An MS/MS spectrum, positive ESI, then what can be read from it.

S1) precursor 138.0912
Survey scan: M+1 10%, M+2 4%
93.070[1] <C7H9+ (loss of CH3NO)>
97.065[2] <C6H9O+ (loss of C2H3N)>
121.065[1] <C8H9O+ (loss of NH3)>
138.091[100] <C8H12NO+ (precursor)>
Result: Composition C8H12NO+; not identified further. Confidence 1.00. tR 2.2 min. Collision energy 35.

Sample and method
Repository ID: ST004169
